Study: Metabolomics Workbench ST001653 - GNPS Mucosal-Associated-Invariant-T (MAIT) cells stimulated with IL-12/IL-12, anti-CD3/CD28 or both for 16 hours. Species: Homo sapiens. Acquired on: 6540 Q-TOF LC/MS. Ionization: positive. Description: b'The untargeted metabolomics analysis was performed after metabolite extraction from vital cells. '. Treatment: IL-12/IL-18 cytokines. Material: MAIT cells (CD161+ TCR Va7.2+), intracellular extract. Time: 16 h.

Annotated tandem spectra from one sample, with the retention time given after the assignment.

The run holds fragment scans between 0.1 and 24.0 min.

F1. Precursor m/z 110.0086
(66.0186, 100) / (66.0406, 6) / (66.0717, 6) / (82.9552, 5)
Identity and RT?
Composition CH4NO5+; not identified further. Class: Carboxylic acids and derivatives. Elutes at 959 s.

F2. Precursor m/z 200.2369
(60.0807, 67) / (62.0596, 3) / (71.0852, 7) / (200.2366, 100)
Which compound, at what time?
Composition C13H30N+; not identified further. Class: Organonitrogen compounds. Elutes at 909 s.
Peak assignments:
- 60.0807: C3H10N+
- 71.0852: C5H11+
- 200.2366: C13H30N+ (precursor)

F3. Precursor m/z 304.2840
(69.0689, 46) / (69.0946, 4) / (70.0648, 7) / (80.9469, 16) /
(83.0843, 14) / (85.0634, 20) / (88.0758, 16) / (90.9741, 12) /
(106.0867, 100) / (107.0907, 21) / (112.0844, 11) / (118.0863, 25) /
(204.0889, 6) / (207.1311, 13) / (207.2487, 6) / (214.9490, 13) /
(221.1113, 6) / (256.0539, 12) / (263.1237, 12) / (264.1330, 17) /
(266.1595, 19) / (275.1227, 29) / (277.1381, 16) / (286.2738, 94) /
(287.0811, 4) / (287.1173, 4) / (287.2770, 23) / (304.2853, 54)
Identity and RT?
Composition C17H38NO3+; not identified further. Elutes at 945 s.
Peak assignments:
- 69.0689: C5H9+
- 70.0648: C4H8N+
- 88.0758: C4H10NO+
- 106.0867: C4H12NO2+
- 118.0863: C5H12NO2+
- 286.2738: C17H36NO2+ (H2O lost)
- 304.2853: C17H38NO3+ (precursor)

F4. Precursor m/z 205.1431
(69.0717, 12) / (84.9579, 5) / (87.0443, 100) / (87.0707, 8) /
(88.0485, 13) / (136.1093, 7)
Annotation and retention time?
Composition C10H21O4+; not identified further. Elutes at 915 s.
Peak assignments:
- 87.0443: C4H7O2+

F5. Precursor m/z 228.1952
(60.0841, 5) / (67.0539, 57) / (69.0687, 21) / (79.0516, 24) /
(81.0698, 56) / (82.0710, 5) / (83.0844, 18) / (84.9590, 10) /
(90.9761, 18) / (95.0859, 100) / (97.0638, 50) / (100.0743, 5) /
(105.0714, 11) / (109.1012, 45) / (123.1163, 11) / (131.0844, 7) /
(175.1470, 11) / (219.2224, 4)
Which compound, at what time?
Composition C13H26NO2+; not identified further. Elutes at 964 s.
Peak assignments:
- 67.0539: C5H7+
- 81.0698: C6H9+
- 95.0859: C7H11+
- 97.0638: C6H9O+
- 109.1012: C8H13+
- 123.1163: C9H15+
- 175.1470: C13H19+ (2 H2O + NH3 lost)

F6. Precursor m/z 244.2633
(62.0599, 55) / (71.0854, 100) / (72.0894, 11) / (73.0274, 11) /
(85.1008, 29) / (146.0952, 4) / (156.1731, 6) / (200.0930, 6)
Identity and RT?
Ion C15H34NO+, likely [M+H]+ of C15H33NO; structure open. Elutes at 1015 s.
Structure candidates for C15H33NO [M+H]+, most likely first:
- 2-(tridecan-2-ylamino)ethanol, CCCCCCCCCCCC(C)NCCO 21%
- 1-(tridecan-2-ylamino)ethanol, CCCCCCCCCCCC(C)NC(C)O 7%
- other 72%
Peak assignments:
- 62.0599: C2H8NO+
- 71.0854: C5H11+
- 85.1008: C6H13+
